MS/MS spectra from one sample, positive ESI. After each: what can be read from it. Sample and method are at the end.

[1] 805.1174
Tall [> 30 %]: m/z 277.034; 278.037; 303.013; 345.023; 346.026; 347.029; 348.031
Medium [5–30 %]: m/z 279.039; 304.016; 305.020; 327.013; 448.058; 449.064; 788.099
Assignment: Unassigned. Eluted at 159 s.

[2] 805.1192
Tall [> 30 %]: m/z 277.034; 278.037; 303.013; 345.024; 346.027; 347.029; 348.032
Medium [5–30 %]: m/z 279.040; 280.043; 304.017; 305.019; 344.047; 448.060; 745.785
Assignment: Not annotated. Eluted at 160 s.

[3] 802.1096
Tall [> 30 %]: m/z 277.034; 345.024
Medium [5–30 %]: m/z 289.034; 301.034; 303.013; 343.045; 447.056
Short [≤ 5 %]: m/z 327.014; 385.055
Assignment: Likely formula C34H24O22 ([M+NH4]+, ion C34H28NO22+). (p = 0.97). Eluted at 161 s.
Fragment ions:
- m/z 447.056 C20H15O12+
- m/z 385.055 C19H13O9+
- m/z 345.024 C16H9O9+
- m/z 343.045 C17H11O8+
- m/z 301.034 C15H9O7+
- m/z 289.034 C14H9O7+
- m/z 277.034 C13H9O7+
Candidates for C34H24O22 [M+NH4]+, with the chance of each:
- Pedunculagin, O=C1OCC2OC(O)C3OC(=O)c4cc(O)c(O)c(O)c4-c4c(cc(O)c(O)c4O)C(=O)OC3C2OC(=O)c2cc(O)c(O)c(O)c2-c2c1cc(O)c(O)c2O: 0.53
- Casuariin, O=C1OCC(O)C(C2OC(=O)c3cc(O)c(O)c(O)c3-c3c(O)c(O)c(O)c4c3C(=O)OC2C4O)OC(=O)c2cc(O)c(O)c(O)c2-c2c1cc(O)c(O)c2O: 0.08
- not listed: 0.39

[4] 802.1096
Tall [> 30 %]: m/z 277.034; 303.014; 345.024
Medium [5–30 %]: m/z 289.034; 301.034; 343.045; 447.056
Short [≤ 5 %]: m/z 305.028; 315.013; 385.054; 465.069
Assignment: Likely formula C34H24O22 ([M+NH4]+, ion C34H28NO22+). (p = 0.98). Eluted at 162 s.
Fragment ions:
- m/z 447.056 C20H15O12+
- m/z 345.024 C16H9O9+
- m/z 343.045 C17H11O8+
- m/z 301.034 C15H9O7+
- m/z 289.034 C14H9O7+
- m/z 277.034 C13H9O7+
Candidates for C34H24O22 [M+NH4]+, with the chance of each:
- Pedunculagin, O=C1OCC2OC(O)C3OC(=O)c4cc(O)c(O)c(O)c4-c4c(cc(O)c(O)c4O)C(=O)OC3C2OC(=O)c2cc(O)c(O)c(O)c2-c2c1cc(O)c(O)c2O: 0.53
- Casuariin, O=C1OCC(O)C(C2OC(=O)c3cc(O)c(O)c(O)c3-c3c(O)c(O)c(O)c4c3C(=O)OC2C4O)OC(=O)c2cc(O)c(O)c(O)c2-c2c1cc(O)c(O)c2O: 0.08
- not listed: 0.39

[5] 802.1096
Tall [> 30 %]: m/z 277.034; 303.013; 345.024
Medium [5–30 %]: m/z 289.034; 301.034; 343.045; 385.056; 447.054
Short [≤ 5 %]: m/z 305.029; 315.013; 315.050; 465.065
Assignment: Likely formula C34H24O22 ([M+NH4]+, ion C34H28NO22+). (p = 0.98). Eluted at 164 s.
Fragment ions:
- m/z 385.056 C19H13O9+
- m/z 345.024 C16H9O9+
- m/z 343.045 C17H11O8+
- m/z 301.034 C15H9O7+
- m/z 289.034 C14H9O7+
- m/z 277.034 C13H9O7+
Candidates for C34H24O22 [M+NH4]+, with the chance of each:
- Pedunculagin, O=C1OCC2OC(O)C3OC(=O)c4cc(O)c(O)c(O)c4-c4c(cc(O)c(O)c4O)C(=O)OC3C2OC(=O)c2cc(O)c(O)c(O)c2-c2c1cc(O)c(O)c2O: 0.53
- Casuariin, O=C1OCC(O)C(C2OC(=O)c3cc(O)c(O)c(O)c3-c3c(O)c(O)c(O)c4c3C(=O)OC2C4O)OC(=O)c2cc(O)c(O)c(O)c2-c2c1cc(O)c(O)c2O: 0.08
- not listed: 0.39

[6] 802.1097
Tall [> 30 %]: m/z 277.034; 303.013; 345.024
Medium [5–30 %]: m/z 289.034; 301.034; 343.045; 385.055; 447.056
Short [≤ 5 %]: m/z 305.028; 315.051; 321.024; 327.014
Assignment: Likely formula C34H24O22 ([M+NH4]+, ion C34H28NO22+). (p = 0.98). Eluted at 164 s.
Fragment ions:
- m/z 447.056 C20H15O12+
- m/z 385.055 C19H13O9+
- m/z 345.024 C16H9O9+
- m/z 343.045 C17H11O8+
- m/z 301.034 C15H9O7+
- m/z 289.034 C14H9O7+
- m/z 277.034 C13H9O7+
Candidates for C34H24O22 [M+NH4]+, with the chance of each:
- Pedunculagin, O=C1OCC2OC(O)C3OC(=O)c4cc(O)c(O)c(O)c4-c4c(cc(O)c(O)c4O)C(=O)OC3C2OC(=O)c2cc(O)c(O)c(O)c2-c2c1cc(O)c(O)c2O: 0.53
- Casuariin, O=C1OCC(O)C(C2OC(=O)c3cc(O)c(O)c(O)c3-c3c(O)c(O)c(O)c4c3C(=O)OC2C4O)OC(=O)c2cc(O)c(O)c(O)c2-c2c1cc(O)c(O)c2O: 0.08
- not listed: 0.39

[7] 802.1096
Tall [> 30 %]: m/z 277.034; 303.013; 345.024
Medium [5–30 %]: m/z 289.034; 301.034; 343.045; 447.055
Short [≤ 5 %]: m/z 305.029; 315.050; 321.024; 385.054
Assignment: Likely formula C34H24O22 ([M+NH4]+, ion C34H28NO22+). Likely class: Tannins. (p = 0.98). Eluted at 165 s.
Fragment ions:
- m/z 447.055 C20H15O12+
- m/z 345.024 C16H9O9+
- m/z 343.045 C17H11O8+
- m/z 301.034 C15H9O7+
- m/z 289.034 C14H9O7+
- m/z 277.034 C13H9O7+
Candidates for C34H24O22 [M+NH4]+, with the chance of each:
- Pedunculagin, O=C1OCC2OC(O)C3OC(=O)c4cc(O)c(O)c(O)c4-c4c(cc(O)c(O)c4O)C(=O)OC3C2OC(=O)c2cc(O)c(O)c(O)c2-c2c1cc(O)c(O)c2O: 0.53
- Casuariin, O=C1OCC(O)C(C2OC(=O)c3cc(O)c(O)c(O)c3-c3c(O)c(O)c(O)c4c3C(=O)OC2C4O)OC(=O)c2cc(O)c(O)c(O)c2-c2c1cc(O)c(O)c2O: 0.08
- not listed: 0.39

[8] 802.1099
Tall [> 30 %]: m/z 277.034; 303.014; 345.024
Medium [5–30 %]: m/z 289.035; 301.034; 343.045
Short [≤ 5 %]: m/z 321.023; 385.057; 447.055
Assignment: Likely formula C34H24O22 ([M+NH4]+, ion C34H28NO22+). (p = 0.99). Eluted at 166 s.
Fragment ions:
- m/z 447.055 C20H15O12+
- m/z 345.024 C16H9O9+
- m/z 343.045 C17H11O8+
- m/z 301.034 C15H9O7+
- m/z 289.035 C14H9O7+
- m/z 277.034 C13H9O7+
Candidates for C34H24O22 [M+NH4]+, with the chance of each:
- Pedunculagin, O=C1OCC2OC(O)C3OC(=O)c4cc(O)c(O)c(O)c4-c4c(cc(O)c(O)c4O)C(=O)OC3C2OC(=O)c2cc(O)c(O)c(O)c2-c2c1cc(O)c(O)c2O: 0.53
- Casuariin, O=C1OCC(O)C(C2OC(=O)c3cc(O)c(O)c(O)c3-c3c(O)c(O)c(O)c4c3C(=O)OC2C4O)OC(=O)c2cc(O)c(O)c(O)c2-c2c1cc(O)c(O)c2O: 0.08
- not listed: 0.39

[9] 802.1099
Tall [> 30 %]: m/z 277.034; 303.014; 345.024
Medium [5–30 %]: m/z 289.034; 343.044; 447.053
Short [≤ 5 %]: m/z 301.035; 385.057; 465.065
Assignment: Likely formula C34H24O22 ([M+NH4]+, ion C34H28NO22+). (p = 0.99). Eluted at 167 s.
Fragment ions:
- m/z 385.057 C19H13O9+
- m/z 345.024 C16H9O9+
- m/z 301.035 C15H9O7+
- m/z 289.034 C14H9O7+
- m/z 277.034 C13H9O7+
Candidates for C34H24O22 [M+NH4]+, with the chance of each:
- Pedunculagin, O=C1OCC2OC(O)C3OC(=O)c4cc(O)c(O)c(O)c4-c4c(cc(O)c(O)c4O)C(=O)OC3C2OC(=O)c2cc(O)c(O)c(O)c2-c2c1cc(O)c(O)c2O: 0.53
- Casuariin, O=C1OCC(O)C(C2OC(=O)c3cc(O)c(O)c(O)c3-c3c(O)c(O)c(O)c4c3C(=O)OC2C4O)OC(=O)c2cc(O)c(O)c(O)c2-c2c1cc(O)c(O)c2O: 0.08
- not listed: 0.39

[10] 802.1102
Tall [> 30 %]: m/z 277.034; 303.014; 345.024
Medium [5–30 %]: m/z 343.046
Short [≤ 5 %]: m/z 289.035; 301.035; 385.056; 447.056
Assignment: Likely formula C34H24O22 ([M+NH4]+, ion C34H28NO22+). (p = 0.99). Eluted at 167 s.
Fragment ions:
- m/z 447.056 C20H15O12+
- m/z 345.024 C16H9O9+
- m/z 343.046 C17H11O8+
- m/z 277.034 C13H9O7+
Candidates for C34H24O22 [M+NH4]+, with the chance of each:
- Pedunculagin, O=C1OCC2OC(O)C3OC(=O)c4cc(O)c(O)c(O)c4-c4c(cc(O)c(O)c4O)C(=O)OC3C2OC(=O)c2cc(O)c(O)c(O)c2-c2c1cc(O)c(O)c2O: 0.53
- Casuariin, O=C1OCC(O)C(C2OC(=O)c3cc(O)c(O)c(O)c3-c3c(O)c(O)c(O)c4c3C(=O)OC2C4O)OC(=O)c2cc(O)c(O)c(O)c2-c2c1cc(O)c(O)c2O: 0.08
- not listed: 0.39

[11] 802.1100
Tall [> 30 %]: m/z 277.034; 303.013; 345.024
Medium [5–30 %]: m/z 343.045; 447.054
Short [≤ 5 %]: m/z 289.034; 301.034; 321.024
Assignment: Likely formula C34H24O22 ([M+NH4]+, ion C34H28NO22+). Likely class: Tannins. (p = 0.99). Eluted at 168 s.
Fragment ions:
- m/z 345.024 C16H9O9+
- m/z 343.045 C17H11O8+
- m/z 321.024 C14H9O9+
- m/z 301.034 C15H9O7+
- m/z 289.034 C14H9O7+
- m/z 277.034 C13H9O7+
Candidates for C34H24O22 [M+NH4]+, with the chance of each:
- Pedunculagin, O=C1OCC2OC(O)C3OC(=O)c4cc(O)c(O)c(O)c4-c4c(cc(O)c(O)c4O)C(=O)OC3C2OC(=O)c2cc(O)c(O)c(O)c2-c2c1cc(O)c(O)c2O: 0.53
- Casuariin, O=C1OCC(O)C(C2OC(=O)c3cc(O)c(O)c(O)c3-c3c(O)c(O)c(O)c4c3C(=O)OC2C4O)OC(=O)c2cc(O)c(O)c(O)c2-c2c1cc(O)c(O)c2O: 0.08
- not listed: 0.39

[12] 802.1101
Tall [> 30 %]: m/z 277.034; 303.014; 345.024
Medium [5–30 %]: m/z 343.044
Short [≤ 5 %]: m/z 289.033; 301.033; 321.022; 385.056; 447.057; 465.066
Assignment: Likely formula C34H24O22 ([M+NH4]+, ion C34H28NO22+). Likely class: Tannins. (p = 0.99). Eluted at 169 s.
Fragment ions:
- m/z 447.057 C20H15O12+
- m/z 345.024 C16H9O9+
- m/z 277.034 C13H9O7+
Candidates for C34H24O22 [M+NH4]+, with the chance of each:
- Pedunculagin, O=C1OCC2OC(O)C3OC(=O)c4cc(O)c(O)c(O)c4-c4c(cc(O)c(O)c4O)C(=O)OC3C2OC(=O)c2cc(O)c(O)c(O)c2-c2c1cc(O)c(O)c2O: 0.53
- Casuariin, O=C1OCC(O)C(C2OC(=O)c3cc(O)c(O)c(O)c3-c3c(O)c(O)c(O)c4c3C(=O)OC2C4O)OC(=O)c2cc(O)c(O)c(O)c2-c2c1cc(O)c(O)c2O: 0.08
- not listed: 0.39

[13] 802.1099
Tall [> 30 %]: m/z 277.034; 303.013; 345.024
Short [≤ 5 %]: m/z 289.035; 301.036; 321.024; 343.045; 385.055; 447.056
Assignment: Likely formula C34H24O22 ([M+NH4]+, ion C34H28NO22+). Likely class: Tannins. (p = 0.99). Eluted at 169 s.
Fragment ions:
- m/z 345.024 C16H9O9+
- m/z 343.045 C17H11O8+
- m/z 301.036 C15H9O7+
- m/z 289.035 C14H9O7+
- m/z 277.034 C13H9O7+
Candidates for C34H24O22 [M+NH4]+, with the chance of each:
- Pedunculagin, O=C1OCC2OC(O)C3OC(=O)c4cc(O)c(O)c(O)c4-c4c(cc(O)c(O)c4O)C(=O)OC3C2OC(=O)c2cc(O)c(O)c(O)c2-c2c1cc(O)c(O)c2O: 0.53
- Casuariin, O=C1OCC(O)C(C2OC(=O)c3cc(O)c(O)c(O)c3-c3c(O)c(O)c(O)c4c3C(=O)OC2C4O)OC(=O)c2cc(O)c(O)c(O)c2-c2c1cc(O)c(O)c2O: 0.08
- not listed: 0.39

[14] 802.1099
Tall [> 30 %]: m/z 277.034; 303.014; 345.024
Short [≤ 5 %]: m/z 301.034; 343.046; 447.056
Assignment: Likely formula C34H24O22 ([M+NH4]+, ion C34H28NO22+). Likely class: Tannins. (p = 0.99). Eluted at 170 s.
Fragment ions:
- m/z 345.024 C16H9O9+
- m/z 343.046 C17H11O8+
- m/z 277.034 C13H9O7+
Candidates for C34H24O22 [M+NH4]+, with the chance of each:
- Pedunculagin, O=C1OCC2OC(O)C3OC(=O)c4cc(O)c(O)c(O)c4-c4c(cc(O)c(O)c4O)C(=O)OC3C2OC(=O)c2cc(O)c(O)c(O)c2-c2c1cc(O)c(O)c2O: 0.53
- Casuariin, O=C1OCC(O)C(C2OC(=O)c3cc(O)c(O)c(O)c3-c3c(O)c(O)c(O)c4c3C(=O)OC2C4O)OC(=O)c2cc(O)c(O)c(O)c2-c2c1cc(O)c(O)c2O: 0.08
- not listed: 0.39

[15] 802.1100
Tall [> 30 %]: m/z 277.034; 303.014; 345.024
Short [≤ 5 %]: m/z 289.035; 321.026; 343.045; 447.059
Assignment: Likely formula C34H24O22 ([M+NH4]+, ion C34H28NO22+). (p = 0.99). Eluted at 171 s.
Fragment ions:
- m/z 345.024 C16H9O9+
- m/z 277.034 C13H9O7+
Candidates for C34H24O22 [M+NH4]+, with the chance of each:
- Pedunculagin, O=C1OCC2OC(O)C3OC(=O)c4cc(O)c(O)c(O)c4-c4c(cc(O)c(O)c4O)C(=O)OC3C2OC(=O)c2cc(O)c(O)c(O)c2-c2c1cc(O)c(O)c2O: 0.53
- Casuariin, O=C1OCC(O)C(C2OC(=O)c3cc(O)c(O)c(O)c3-c3c(O)c(O)c(O)c4c3C(=O)OC2C4O)OC(=O)c2cc(O)c(O)c(O)c2-c2c1cc(O)c(O)c2O: 0.08
- not listed: 0.39

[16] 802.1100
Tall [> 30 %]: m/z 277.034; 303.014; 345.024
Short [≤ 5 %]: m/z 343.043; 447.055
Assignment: Likely formula C34H24O22 ([M+NH4]+, ion C34H28NO22+). (p = 0.99). Eluted at 172 s.
Fragment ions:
- m/z 345.024 C16H9O9+
- m/z 277.034 C13H9O7+
Candidates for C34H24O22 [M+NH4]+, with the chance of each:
- Pedunculagin, O=C1OCC2OC(O)C3OC(=O)c4cc(O)c(O)c(O)c4-c4c(cc(O)c(O)c4O)C(=O)OC3C2OC(=O)c2cc(O)c(O)c(O)c2-c2c1cc(O)c(O)c2O: 0.53
- Casuariin, O=C1OCC(O)C(C2OC(=O)c3cc(O)c(O)c(O)c3-c3c(O)c(O)c(O)c4c3C(=O)OC2C4O)OC(=O)c2cc(O)c(O)c(O)c2-c2c1cc(O)c(O)c2O: 0.08
- not listed: 0.39

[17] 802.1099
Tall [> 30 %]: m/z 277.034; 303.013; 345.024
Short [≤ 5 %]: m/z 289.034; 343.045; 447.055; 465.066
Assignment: Likely formula C34H24O22 ([M+NH4]+, ion C34H28NO22+). (p = 0.99). Eluted at 173 s.
Fragment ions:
- m/z 345.024 C16H9O9+
- m/z 277.034 C13H9O7+
Candidates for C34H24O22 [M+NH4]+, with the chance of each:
- Pedunculagin, O=C1OCC2OC(O)C3OC(=O)c4cc(O)c(O)c(O)c4-c4c(cc(O)c(O)c4O)C(=O)OC3C2OC(=O)c2cc(O)c(O)c(O)c2-c2c1cc(O)c(O)c2O: 0.53
- Casuariin, O=C1OCC(O)C(C2OC(=O)c3cc(O)c(O)c(O)c3-c3c(O)c(O)c(O)c4c3C(=O)OC2C4O)OC(=O)c2cc(O)c(O)c(O)c2-c2c1cc(O)c(O)c2O: 0.08
- not listed: 0.39

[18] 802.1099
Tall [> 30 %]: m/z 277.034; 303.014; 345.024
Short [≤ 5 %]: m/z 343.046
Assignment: Likely formula C34H24O22 ([M+NH4]+, ion C34H28NO22+). (p = 0.99). Eluted at 174 s.
Fragment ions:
- m/z 345.024 C16H9O9+
- m/z 277.034 C13H9O7+
Candidates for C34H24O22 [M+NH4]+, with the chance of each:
- Pedunculagin, O=C1OCC2OC(O)C3OC(=O)c4cc(O)c(O)c(O)c4-c4c(cc(O)c(O)c4O)C(=O)OC3C2OC(=O)c2cc(O)c(O)c(O)c2-c2c1cc(O)c(O)c2O: 0.53
- Casuariin, O=C1OCC(O)C(C2OC(=O)c3cc(O)c(O)c(O)c3-c3c(O)c(O)c(O)c4c3C(=O)OC2C4O)OC(=O)c2cc(O)c(O)c(O)c2-c2c1cc(O)c(O)c2O: 0.08
- not listed: 0.39

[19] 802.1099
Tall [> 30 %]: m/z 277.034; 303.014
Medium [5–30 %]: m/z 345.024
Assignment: Likely formula C34H24O22 ([M+NH4]+, ion C34H28NO22+). (p = 0.99). Eluted at 175 s.
Fragment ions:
- m/z 345.024 C16H9O9+
- m/z 277.034 C13H9O7+
Candidates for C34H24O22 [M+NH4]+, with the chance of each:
- Pedunculagin, O=C1OCC2OC(O)C3OC(=O)c4cc(O)c(O)c(O)c4-c4c(cc(O)c(O)c4O)C(=O)OC3C2OC(=O)c2cc(O)c(O)c(O)c2-c2c1cc(O)c(O)c2O: 0.53
- Casuariin, O=C1OCC(O)C(C2OC(=O)c3cc(O)c(O)c(O)c3-c3c(O)c(O)c(O)c4c3C(=O)OC2C4O)OC(=O)c2cc(O)c(O)c(O)c2-c2c1cc(O)c(O)c2O: 0.08
- not listed: 0.39

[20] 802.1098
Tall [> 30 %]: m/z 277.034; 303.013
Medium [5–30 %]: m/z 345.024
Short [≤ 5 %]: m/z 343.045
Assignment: Likely formula C34H24O22 ([M+NH4]+, ion C34H28NO22+). (p = 0.99). Eluted at 176 s.
Fragment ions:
- m/z 345.024 C16H9O9+
- m/z 277.034 C13H9O7+
Candidates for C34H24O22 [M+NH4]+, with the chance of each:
- Pedunculagin, O=C1OCC2OC(O)C3OC(=O)c4cc(O)c(O)c(O)c4-c4c(cc(O)c(O)c4O)C(=O)OC3C2OC(=O)c2cc(O)c(O)c(O)c2-c2c1cc(O)c(O)c2O: 0.53
- Casuariin, O=C1OCC(O)C(C2OC(=O)c3cc(O)c(O)c(O)c3-c3c(O)c(O)c(O)c4c3C(=O)OC2C4O)OC(=O)c2cc(O)c(O)c(O)c2-c2c1cc(O)c(O)c2O: 0.08
- not listed: 0.39

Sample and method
Sample origin: Neolitsea sericea
MS platform: Orbitrap Fusion
Material: leaf
Setting: botanical garden, adult live plants
Data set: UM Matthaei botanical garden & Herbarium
Keywords: Plant peptides
Accession: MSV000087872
